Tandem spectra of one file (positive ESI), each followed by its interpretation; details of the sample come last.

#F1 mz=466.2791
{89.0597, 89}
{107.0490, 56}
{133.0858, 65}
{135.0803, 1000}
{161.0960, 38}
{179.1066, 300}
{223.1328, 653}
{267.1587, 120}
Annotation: Ion C25H40NO7+, likely [M+NH4]+ of C25H36O7; structure open. RT 3.9 min.
Possible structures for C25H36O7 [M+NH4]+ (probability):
CC(C)(c1ccc(OCCOCCO)cc1)c1ccc(OCCOCCOCCO)cc1 (in silico) 21%
something else 79%
Fragment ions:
267.1587 C15H23O4+
223.1328 C13H19O3+
179.1066 C11H15O2+
135.0803 C9H11O+
107.0490 C7H7O+

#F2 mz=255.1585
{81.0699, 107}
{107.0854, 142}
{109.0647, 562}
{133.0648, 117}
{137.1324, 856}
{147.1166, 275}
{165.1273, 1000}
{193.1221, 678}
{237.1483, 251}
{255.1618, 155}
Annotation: The ion is C14H23O4+. RT 3.2 min.
Fragment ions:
255.1618 C14H23O4+ precursor
237.1483 C14H21O3+
193.1221 C12H17O2+
165.1273 C11H17O+
147.1166 C11H15+
137.1324 C10H17+
133.0648 C9H9O+
109.0647 C7H9O+
107.0854 C8H11+
81.0699 C6H9+

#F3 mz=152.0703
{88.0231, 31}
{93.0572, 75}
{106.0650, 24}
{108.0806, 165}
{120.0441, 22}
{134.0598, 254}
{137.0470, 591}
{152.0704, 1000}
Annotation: The ion is C8H10NO2+. Possibly formed in the source. RT 3.7 min.
Fragment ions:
152.0704 C8H10NO2+ precursor
137.0470 C7H7NO2+•
134.0598 C8H8NO+
108.0806 C7H10N+
93.0572 C6H7N+•

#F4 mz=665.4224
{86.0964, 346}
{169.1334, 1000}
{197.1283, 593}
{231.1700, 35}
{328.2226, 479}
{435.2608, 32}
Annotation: Ion C33H57N6O8+, likely [M+H]+ of C33H56N6O8; structure open. RT 3.4 min.
Fragment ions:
328.2226 C16H30N3O4+
197.1283 C10H17N2O2+
169.1334 C9H17N2O+
86.0964 C5H12N+

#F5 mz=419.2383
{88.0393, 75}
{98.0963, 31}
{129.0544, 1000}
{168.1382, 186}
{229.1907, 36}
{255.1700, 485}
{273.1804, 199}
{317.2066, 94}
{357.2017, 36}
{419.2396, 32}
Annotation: Ion C19H35N2O8+, likely [M+H]+ of C19H34N2O8; structure open. RT 3.4 min.
Fragment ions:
419.2396 C19H35N2O8+ precursor
317.2066 C15H29N2O5+
273.1804 C13H25N2O4+
255.1700 C13H23N2O3+
168.1382 C10H18NO+
129.0544 C6H9O3+
88.0393 C3H6NO2+

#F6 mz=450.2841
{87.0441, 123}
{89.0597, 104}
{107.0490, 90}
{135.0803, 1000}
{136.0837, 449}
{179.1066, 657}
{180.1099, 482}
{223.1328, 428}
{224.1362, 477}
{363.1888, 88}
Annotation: Ion C25H40NO6+, likely [M+NH4]+ of C25H36O6; structure open. RT 3.8 min.
Fragment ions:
223.1328 C13H19O3+
179.1066 C11H15O2+
135.0803 C9H11O+
107.0490 C7H7O+
87.0441 C4H7O2+

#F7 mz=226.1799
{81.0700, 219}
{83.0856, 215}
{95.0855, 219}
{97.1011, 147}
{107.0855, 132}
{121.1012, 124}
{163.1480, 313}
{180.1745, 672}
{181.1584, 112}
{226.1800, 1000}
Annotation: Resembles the [M+H-H2O]+ spectrum of Brassylic acid (O=C(O)CCCCCCCCCCCC(=O)O, m/z 227.1642); the precursor differs by +HN -O. 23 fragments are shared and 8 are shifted. That gives C13H24NO2+. Likely change: O replaced by NH (such as acid to amide). The formula is firmer than the structure. RT 3.4 min.
Fragment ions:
226.1800 C13H24NO2+ precursor
181.1584 C12H21O+
180.1745 C12H22N+
163.1480 C12H19+
121.1012 C9H13+
107.0855 C8H11+
97.1011 C7H13+
95.0855 C7H11+
83.0856 C6H11+
81.0700 C6H9+

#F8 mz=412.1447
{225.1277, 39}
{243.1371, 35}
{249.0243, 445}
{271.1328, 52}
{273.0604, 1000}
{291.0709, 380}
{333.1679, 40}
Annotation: No annotation. RT 3.2 min.

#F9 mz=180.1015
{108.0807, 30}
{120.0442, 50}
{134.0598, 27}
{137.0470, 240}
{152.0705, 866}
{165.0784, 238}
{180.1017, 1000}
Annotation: The ion is C10H14NO2+. RT 3.7 min.
Fragment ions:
180.1017 C10H14NO2+ precursor
165.0784 C9H11NO2+•
152.0705 C8H10NO2+
137.0470 C7H7NO2+•
120.0442 C7H6NO+

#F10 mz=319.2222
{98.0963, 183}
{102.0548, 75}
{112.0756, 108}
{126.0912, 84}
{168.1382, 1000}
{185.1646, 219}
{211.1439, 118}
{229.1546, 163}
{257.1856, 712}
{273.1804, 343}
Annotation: Ion C15H31N2O5+, likely [M+H]+ of C15H30N2O5; structure open. RT 3.3 min.
Fragment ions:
273.1804 C13H25N2O4+
257.1856 C13H25N2O3+
229.1546 C11H21N2O3+
185.1646 C10H21N2O+
168.1382 C10H18NO+
126.0912 C7H12NO+
112.0756 C6H10NO+
102.0548 C4H8NO2+
98.0963 C6H12N+

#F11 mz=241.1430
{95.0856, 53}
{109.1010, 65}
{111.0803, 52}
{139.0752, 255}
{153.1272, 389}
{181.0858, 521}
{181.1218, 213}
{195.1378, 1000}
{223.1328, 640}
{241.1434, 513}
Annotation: Ion C13H21O4+, likely [M+H]+ of C13H20O4; structure open. RT 3.4 min.
Fragment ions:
241.1434 C13H21O4+ precursor
223.1328 C13H19O3+
195.1378 C12H19O2+
181.1218 C11H17O2+
181.0858 C10H13O3+
153.1272 C10H17O+
139.0752 C8H11O2+
111.0803 C7H11O+
109.1010 C8H13+
95.0856 C7H11+

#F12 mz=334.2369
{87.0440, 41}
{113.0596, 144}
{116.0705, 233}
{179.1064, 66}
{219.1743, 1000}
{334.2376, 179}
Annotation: Ion C20H32NO3+, likely [M+H]+ of C20H31NO3; structure open. RT 3.4 min.
Possible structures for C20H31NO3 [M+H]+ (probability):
CC(C)(C)c1cc(CN2CCCC2C(=O)O)cc(C(C)(C)C)c1O (in silico) 16%
something else 84%
Fragment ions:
334.2376 C20H32NO3+ precursor
219.1743 C15H23O+
179.1064 C11H15O2+
116.0705 C5H10NO2+
113.0596 C6H9O2+
87.0440 C4H7O2+

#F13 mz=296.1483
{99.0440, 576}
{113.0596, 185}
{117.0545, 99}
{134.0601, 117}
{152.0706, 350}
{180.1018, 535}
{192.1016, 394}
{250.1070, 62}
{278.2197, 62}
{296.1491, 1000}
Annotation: Best ion formula, uncertain: C15H22NO5+. RT 3.5 min.
Fragment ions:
296.1491 C15H22NO5+ precursor
250.1070 C13H16NO4+
192.1016 C11H14NO2+
180.1018 C10H14NO2+
152.0706 C8H10NO2+
134.0601 C8H8NO+
117.0545 C5H9O3+
113.0596 C6H9O2+
99.0440 C5H7O2+

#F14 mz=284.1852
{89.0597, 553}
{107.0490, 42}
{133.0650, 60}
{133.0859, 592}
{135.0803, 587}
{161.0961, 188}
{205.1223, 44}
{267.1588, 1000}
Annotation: Ion C15H26NO4+, likely [M+NH4]+ of C15H22O4; structure open. RT 3.7 min.
Fragment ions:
267.1588 C15H23O4+
205.1223 C13H17O2+
135.0803 C9H11O+
133.0650 C9H9O+
107.0490 C7H7O+

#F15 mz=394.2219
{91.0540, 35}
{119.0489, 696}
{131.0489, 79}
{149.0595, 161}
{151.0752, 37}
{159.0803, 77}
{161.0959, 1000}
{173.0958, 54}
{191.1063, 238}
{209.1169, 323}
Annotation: The ion is C21H32NO6+. RT 3.4 min.
Fragment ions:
209.1169 C12H17O3+
191.1063 C12H15O2+
173.0958 C12H13O+
161.0959 C11H13O+
159.0803 C11H11O+
149.0595 C9H9O2+
131.0489 C9H7O+
119.0489 C8H7O+

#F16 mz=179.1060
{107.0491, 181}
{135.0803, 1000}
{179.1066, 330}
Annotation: The ion is C11H15O2+. RT 3.8 min.
Possible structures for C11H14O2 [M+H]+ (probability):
3-(4-hydroxyphenyl)-3-methylbutanal, CC(C)(CC=O)c1ccc(O)cc1 21%
2,4,4-trimethyl-1,3-benzodioxine, CC1Oc2ccccc2C(C)(C)O1 3%
something else 76%
Fragment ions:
179.1066 C11H15O2+ precursor
135.0803 C9H11O+
107.0491 C7H7O+

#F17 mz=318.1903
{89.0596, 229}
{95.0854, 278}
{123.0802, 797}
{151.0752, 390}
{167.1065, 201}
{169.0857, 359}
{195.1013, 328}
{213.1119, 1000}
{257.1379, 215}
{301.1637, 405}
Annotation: Ion C15H28NO6+, likely [M+NH4]+ of C15H24O6; structure open. RT 3.6 min.
Fragment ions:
301.1637 C15H25O6+
257.1379 C13H21O5+
213.1119 C11H17O4+
169.0857 C9H13O3+
167.1065 C10H15O2+
151.0752 C9H11O2+
123.0802 C8H11O+
95.0854 C7H11+
89.0596 C4H9O2+

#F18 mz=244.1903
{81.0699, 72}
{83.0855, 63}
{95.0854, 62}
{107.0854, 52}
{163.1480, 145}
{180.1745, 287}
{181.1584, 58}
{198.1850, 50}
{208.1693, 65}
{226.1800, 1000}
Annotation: Ion C13H26NO3+, likely [M+H]+ of C13H25NO3; structure open. RT 3.4 min.
Possible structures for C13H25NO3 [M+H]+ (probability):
13-amino-13-oxotridecanoic acid, NC(=O)CCCCCCCCCCCC(=O)O (in silico) 21%
something else 79%
Fragment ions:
226.1800 C13H24NO2+
208.1693 C13H22NO+
198.1850 C12H24NO+
181.1584 C12H21O+
180.1745 C12H22N+
163.1480 C12H19+
107.0854 C8H11+
95.0854 C7H11+
83.0855 C6H11+
81.0699 C6H9+

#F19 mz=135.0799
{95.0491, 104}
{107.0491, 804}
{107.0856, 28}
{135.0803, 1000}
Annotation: The ion is C9H11O+. RT 3.8 min.
Fragment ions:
135.0803 C9H11O+ precursor
107.0491 C7H7O+
95.0491 C6H7O+

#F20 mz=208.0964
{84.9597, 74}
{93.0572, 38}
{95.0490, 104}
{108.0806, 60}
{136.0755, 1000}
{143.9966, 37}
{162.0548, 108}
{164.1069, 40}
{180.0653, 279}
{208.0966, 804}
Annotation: Ion C11H14NO3+, likely [M+H]+ of C11H13NO3; structure open. RT 3.2 min.
Possible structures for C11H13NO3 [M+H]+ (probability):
ethyl 4-[formyl(methyl)amino]benzoate, CCOC(=O)c1ccc(N(C)C=O)cc1 29%
ethyl N-(4-formylphenyl)-N-methylcarbamate, CCOC(=O)N(C)c1ccc(C=O)cc1 4%
something else 67%
Fragment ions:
208.0966 C11H14NO3+ precursor
180.0653 C9H10NO3+
164.1069 C10H14NO+
162.0548 C9H8NO2+
136.0755 C8H10NO+
108.0806 C7H10N+
95.0490 C6H7O+

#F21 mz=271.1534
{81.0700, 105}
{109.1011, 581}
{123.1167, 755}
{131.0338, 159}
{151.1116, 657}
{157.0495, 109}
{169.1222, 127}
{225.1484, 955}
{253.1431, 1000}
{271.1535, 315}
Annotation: The ion is C14H23O5+. RT 3.1 min.
Fragment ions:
271.1535 C14H23O5+ precursor
253.1431 C14H21O4+
225.1484 C13H21O3+
169.1222 C10H17O2+
157.0495 C7H9O4+
151.1116 C10H15O+
131.0338 C5H7O4+
123.1167 C9H15+
109.1011 C8H13+
81.0700 C6H9+

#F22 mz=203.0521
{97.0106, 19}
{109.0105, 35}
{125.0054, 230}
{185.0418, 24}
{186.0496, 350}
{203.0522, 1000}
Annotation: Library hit: Diphenylsulfoxide; C12H10OS; [M+H]+; c1ccccc1S(=O)c1ccccc1. RT 3.3 min.
Fragment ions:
203.0522 C12H11OS+ precursor
186.0496 C12H10S+•
185.0418 C12H9S+
125.0054 C6H5OS+ (piece *S(=O)c1ccccc1)
109.0105 C6H5S+
97.0106 C5H5S+

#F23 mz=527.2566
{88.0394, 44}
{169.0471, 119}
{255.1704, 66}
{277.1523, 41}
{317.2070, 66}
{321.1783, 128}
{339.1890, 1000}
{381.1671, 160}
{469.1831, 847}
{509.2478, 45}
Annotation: No annotation. RT 3.4 min.

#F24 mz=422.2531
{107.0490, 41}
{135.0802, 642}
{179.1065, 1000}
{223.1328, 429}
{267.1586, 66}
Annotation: The ion is C23H36NO6+. RT 3.8 min.
Fragment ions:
267.1586 C15H23O4+
223.1328 C13H19O3+
179.1065 C11H15O2+
135.0802 C9H11O+
107.0490 C7H7O+

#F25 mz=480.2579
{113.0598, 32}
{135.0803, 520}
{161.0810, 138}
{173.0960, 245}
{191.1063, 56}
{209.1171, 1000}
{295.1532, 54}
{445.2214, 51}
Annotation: Ion C25H38NO8+, likely [M+NH4]+ of C25H34O8; structure open. RT 3.5 min.
Fragment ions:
445.2214 C25H33O7+
295.1532 C16H23O5+
209.1171 C12H17O3+
191.1063 C12H15O2+
173.0960 C12H13O+
161.0810 C7H13O4+
135.0803 C9H11O+

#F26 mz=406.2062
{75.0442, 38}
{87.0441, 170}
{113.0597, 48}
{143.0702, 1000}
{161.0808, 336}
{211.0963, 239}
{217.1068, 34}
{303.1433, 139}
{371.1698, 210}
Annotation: Ion C18H32NO9+, likely [M+NH4]+ of C18H28O9; structure open. RT 3.6 min.
Fragment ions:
371.1698 C18H27O8+
303.1433 C14H23O7+
211.0963 C11H15O4+
161.0808 C7H13O4+
143.0702 C7H11O3+
113.0597 C6H9O2+
87.0441 C4H7O2+

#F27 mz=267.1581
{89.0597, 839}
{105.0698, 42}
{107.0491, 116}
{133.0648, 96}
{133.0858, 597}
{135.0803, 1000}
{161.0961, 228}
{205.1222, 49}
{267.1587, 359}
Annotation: The ion is C15H23O4+. RT 3.8 min.
Fragment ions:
267.1587 C15H23O4+ precursor
205.1222 C13H17O2+
161.0961 C11H13O+
135.0803 C9H11O+
133.0648 C9H9O+
107.0491 C7H7O+
105.0698 C8H9+

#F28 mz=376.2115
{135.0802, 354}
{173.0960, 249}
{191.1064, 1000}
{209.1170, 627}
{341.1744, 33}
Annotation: [M+NH4]+, C21H26O5, CC(C)(c1ccc(OCC(O)CO)cc1)c1ccc(OCC2CO2)cc1, Bisphenol A (2,3-dihydroxypropyl) glycidyl ether [level 2]. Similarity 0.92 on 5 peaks. RT 3.8 min.
Fragment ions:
209.1170 C12H17O3+ (piece *C(C)(C)c1ccc(OCC(O)CO)cc1)
191.1064 C12H15O2+ (piece *C(C)(C)c1ccc(OCC2CO2)cc1)
173.0960 C12H13O+
135.0802 C9H11O+

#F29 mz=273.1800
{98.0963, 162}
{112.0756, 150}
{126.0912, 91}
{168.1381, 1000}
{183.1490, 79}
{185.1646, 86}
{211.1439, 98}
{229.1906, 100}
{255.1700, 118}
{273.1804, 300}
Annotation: The ion is C13H25N2O4+. RT 3.7 min.
Fragment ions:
273.1804 C13H25N2O4+ precursor
255.1700 C13H23N2O3+
229.1906 C12H25N2O2+
211.1439 C11H19N2O2+
185.1646 C10H21N2O+
183.1490 C10H19N2O+
168.1381 C10H18NO+
126.0912 C7H12NO+
112.0756 C6H10NO+
98.0963 C6H12N+

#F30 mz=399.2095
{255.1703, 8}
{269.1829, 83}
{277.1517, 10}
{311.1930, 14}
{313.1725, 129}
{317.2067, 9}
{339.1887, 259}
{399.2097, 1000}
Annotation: Ion C17H32N2NaO7+, likely [M+Na]+ of C17H32N2O7; structure open. RT 3.2 min.
Fragment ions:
399.2097 C17H32N2NaO7+ precursor
339.1887 C15H28N2NaO5+
313.1725 C13H26N2NaO5+
311.1930 C14H28N2NaO4+
269.1829 C12H26N2NaO3+

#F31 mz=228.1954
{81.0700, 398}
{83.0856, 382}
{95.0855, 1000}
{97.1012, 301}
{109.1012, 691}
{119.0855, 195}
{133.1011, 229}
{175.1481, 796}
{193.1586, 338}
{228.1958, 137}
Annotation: The ion is C13H26NO2+. Class: Fatty Acyls. RT 3.8 min.
Fragment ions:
228.1958 C13H26NO2+ precursor
193.1586 C13H21O+
175.1481 C13H19+
133.1011 C10H13+
119.0855 C9H11+
109.1012 C8H13+
97.1012 C7H13+
95.0855 C7H11+
83.0856 C6H11+
81.0700 C6H9+

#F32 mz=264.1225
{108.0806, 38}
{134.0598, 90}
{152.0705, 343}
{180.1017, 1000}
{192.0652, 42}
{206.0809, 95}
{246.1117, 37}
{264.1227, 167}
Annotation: Ion C14H18NO4+, likely [M+H]+ of C14H17NO4; structure open. RT 3.1 min.
Possible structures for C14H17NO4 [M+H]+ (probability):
CCOC(=O)c1ccc(N(C)C(=O)CC(C)=O)cc1 (in silico) 13%
something else 87%
Fragment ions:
264.1227 C14H18NO4+ precursor
206.0809 C11H12NO3+
192.0652 C10H10NO3+
180.1017 C10H14NO2+
152.0705 C8H10NO2+
134.0598 C8H8NO+

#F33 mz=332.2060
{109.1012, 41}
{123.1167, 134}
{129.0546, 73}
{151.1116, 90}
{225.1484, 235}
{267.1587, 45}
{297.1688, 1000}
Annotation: The ion is C16H30NO6+. RT 3.2 min.
Fragment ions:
297.1688 C16H25O5+
267.1587 C15H23O4+
225.1484 C13H21O3+
151.1116 C10H15O+
129.0546 C6H9O3+
123.1167 C9H15+
109.1012 C8H13+

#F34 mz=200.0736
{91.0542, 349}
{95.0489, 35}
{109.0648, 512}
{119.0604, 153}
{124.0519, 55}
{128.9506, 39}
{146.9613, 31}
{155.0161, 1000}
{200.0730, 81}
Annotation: The ion is C9H14NO2S+. RT 3.3 min.
Fragment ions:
200.0730 C9H14NO2S+ precursor
155.0161 C7H7O2S+
109.0648 C7H9O+
91.0542 C7H7+

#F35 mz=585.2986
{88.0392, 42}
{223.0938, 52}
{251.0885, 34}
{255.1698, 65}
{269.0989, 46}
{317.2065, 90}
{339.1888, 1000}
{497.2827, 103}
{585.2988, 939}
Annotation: No annotation. RT 3.3 min.

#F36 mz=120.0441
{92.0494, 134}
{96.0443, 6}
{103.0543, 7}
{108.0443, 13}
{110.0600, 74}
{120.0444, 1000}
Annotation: Ion C7H6NO+, likely [M+H]+ of C7H5NO; structure open. RT 3.6 min.
Possible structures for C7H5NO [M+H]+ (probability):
Anthranil, c1ccc2nocc2c1 32%
2-Hydroxybenzonitrile, N#Cc1ccccc1O 4%
something else 64%
Fragment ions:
120.0444 C7H6NO+ precursor
92.0494 C6H6N+

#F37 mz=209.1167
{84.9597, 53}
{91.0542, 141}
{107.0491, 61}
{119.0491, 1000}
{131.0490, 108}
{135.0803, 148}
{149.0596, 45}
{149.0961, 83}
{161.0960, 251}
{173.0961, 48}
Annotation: The ion is C12H17O3+. RT 3.4 min.
Fragment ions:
173.0961 C12H13O+
161.0960 C11H13O+
149.0961 C10H13O+
149.0596 C9H9O2+
135.0803 C9H11O+
131.0490 C9H7O+
119.0491 C8H7O+
107.0491 C7H7O+
91.0542 C7H7+

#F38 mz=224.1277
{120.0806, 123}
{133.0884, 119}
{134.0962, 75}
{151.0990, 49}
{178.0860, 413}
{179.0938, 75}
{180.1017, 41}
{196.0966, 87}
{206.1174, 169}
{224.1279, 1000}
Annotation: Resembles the [M+H]+ spectrum of 2-(N-Ethyl-m-toluidino)ethanol (CCN(CCO)c1cccc(C)c1, m/z 180.1383); the precursor differs by +CO2. (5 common, 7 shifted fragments) Formula C12H17NO3, [M+H]+. Treat the relationship as a lead only. RT 3.3 min.
Fragment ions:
224.1279 C12H18NO3+ precursor
206.1174 C12H16NO2+
196.0966 C10H14NO3+
180.1017 C10H14NO2+
179.0938 C10H13NO2+•
178.0860 C10H12NO2+
151.0990 C9H13NO+•
134.0962 C9H12N+
120.0806 C8H10N+

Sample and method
Sample origin: Homo sapiens
MS platform: Q Exactive
Preparation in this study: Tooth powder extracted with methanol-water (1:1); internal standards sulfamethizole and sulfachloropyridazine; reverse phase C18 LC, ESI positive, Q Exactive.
Clinical group: no disease reported
Method: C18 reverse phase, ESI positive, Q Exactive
Material: tooth powder
Extract: methanol-water (1:1)
Data set: phase2 1000 teeth
Keywords: Teeth, Stains
